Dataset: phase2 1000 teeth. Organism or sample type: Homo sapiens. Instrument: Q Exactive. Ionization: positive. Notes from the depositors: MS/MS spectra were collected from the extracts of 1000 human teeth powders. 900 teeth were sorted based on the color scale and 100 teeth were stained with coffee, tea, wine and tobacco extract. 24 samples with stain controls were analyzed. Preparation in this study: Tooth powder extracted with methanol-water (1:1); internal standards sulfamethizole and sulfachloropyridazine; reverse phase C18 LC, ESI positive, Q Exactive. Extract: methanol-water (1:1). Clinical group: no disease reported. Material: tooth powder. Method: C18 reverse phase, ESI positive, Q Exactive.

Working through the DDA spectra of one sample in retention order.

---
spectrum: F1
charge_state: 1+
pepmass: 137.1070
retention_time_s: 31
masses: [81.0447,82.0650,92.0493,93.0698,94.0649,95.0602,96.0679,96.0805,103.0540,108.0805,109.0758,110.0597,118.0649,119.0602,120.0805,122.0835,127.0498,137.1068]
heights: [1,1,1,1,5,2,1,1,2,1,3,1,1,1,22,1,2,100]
The ion is C8H13N2+.
Ranked candidates for C8H12N2 [M+H]+: 4-(2-aminoethyl)aniline, NCCc1ccc(N)cc1 0.11 | other 0.89
Fragment ions: 94.0649 C6H8N+ (loss of C2H5N) | 95.0602 C5H7N2+ (loss of C3H6) | 108.0805 C7H10N+ (loss of CH3N) | 109.0758 C6H9N2+ (loss of C2H4) | 120.0805 C8H10N+ (loss of NH3) | 137.1068 precursor

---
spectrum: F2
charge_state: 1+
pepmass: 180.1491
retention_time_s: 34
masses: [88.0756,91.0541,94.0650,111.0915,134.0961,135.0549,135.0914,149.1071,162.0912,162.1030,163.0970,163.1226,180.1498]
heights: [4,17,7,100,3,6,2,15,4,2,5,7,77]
The ion is C10H18N3+.
Fragment ions: 91.0541 C7H7+ (loss of C3H11N3) | 94.0650 C6H8N+ (loss of C4H10N2) | 111.0915 C6H11N2+ (loss of C4H7N) | 149.1071 C9H13N2+ (loss of CH5N) | 163.1226 C10H15N2+ (loss of NH3) | 180.1498 precursor

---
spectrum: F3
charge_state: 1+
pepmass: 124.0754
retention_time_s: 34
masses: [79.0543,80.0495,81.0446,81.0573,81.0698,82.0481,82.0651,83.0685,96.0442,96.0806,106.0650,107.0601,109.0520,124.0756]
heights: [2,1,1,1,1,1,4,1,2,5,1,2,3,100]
The ion is C7H10NO+.
Fragment ions: 79.0543 C6H7+ (loss of CH3NO) | 80.0495 C5H6N+ (loss of C2H4O) | 81.0698 C6H9+ (loss of HNCO) | 82.0651 C5H8N+ (loss of C2H2O) | 96.0442 C5H6NO+ (loss of C2H4) | 96.0806 C6H10N+ (loss of CO) | 106.0650 C7H8N+ (loss of H2O) | 109.0520 C6H7NO+• | 124.0756 precursor

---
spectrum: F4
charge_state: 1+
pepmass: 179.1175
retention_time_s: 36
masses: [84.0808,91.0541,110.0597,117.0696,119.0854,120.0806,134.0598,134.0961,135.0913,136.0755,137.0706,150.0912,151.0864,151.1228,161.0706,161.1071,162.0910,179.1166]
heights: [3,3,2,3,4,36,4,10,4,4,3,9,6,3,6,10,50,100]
The ion is C10H15N2O+.
Fragment ions: 84.0808 C5H10N+ (loss of C5H5NO) | 91.0541 C7H7+ (loss of C3H8N2O) | 110.0597 C6H8NO+ (loss of C4H7N) | 117.0696 C9H9+ (loss of CH6N2O) | 119.0854 C9H11+ (loss of CH4N2O) | 120.0806 C8H10N+ (loss of C2H5NO) | 134.0598 C8H8NO+ (loss of C2H7N) | 134.0961 C9H12N+ (loss of CH3NO) | 135.0913 C8H11N2+ (loss of C2H4O) | 136.0755 C8H10NO+ (loss of C2H5N) | 137.0706 C7H9N2O+ (loss of C3H6) | 150.0912 C9H12NO+ (loss of CH3N) | 151.0864 C8H11N2O+ (loss of C2H4) | 151.1228 C9H15N2+ (loss of CO) | 161.1071 C10H13N2+ (loss of H2O) | 162.0910 C10H12NO+ (loss of NH3) | 179.1166 precursor

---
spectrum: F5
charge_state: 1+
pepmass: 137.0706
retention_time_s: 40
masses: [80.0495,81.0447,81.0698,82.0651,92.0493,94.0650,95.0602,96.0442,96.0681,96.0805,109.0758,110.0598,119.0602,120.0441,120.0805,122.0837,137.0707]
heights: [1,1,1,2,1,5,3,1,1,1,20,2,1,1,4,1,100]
The ion is C7H9N2O+.
Fragment ions: 80.0495 C5H6N+ (loss of C2H3NO) | 81.0447 C4H5N2+ (loss of C3H4O) | 81.0698 C6H9+ (loss of CN2O) | 82.0651 C5H8N+ (loss of C2HNO) | 92.0493 C6H6N+ (loss of CH3NO) | 94.0650 C6H8N+ (loss of HNCO) | 95.0602 C5H7N2+ (loss of C2H2O) | 96.0442 C5H6NO+ (loss of C2H3N) | 109.0758 C6H9N2+ (loss of CO) | 110.0598 C6H8NO+ (loss of HCN) | 119.0602 C7H7N2+ (loss of H2O) | 120.0441 C7H6NO+ (loss of NH3) | 137.0707 precursor
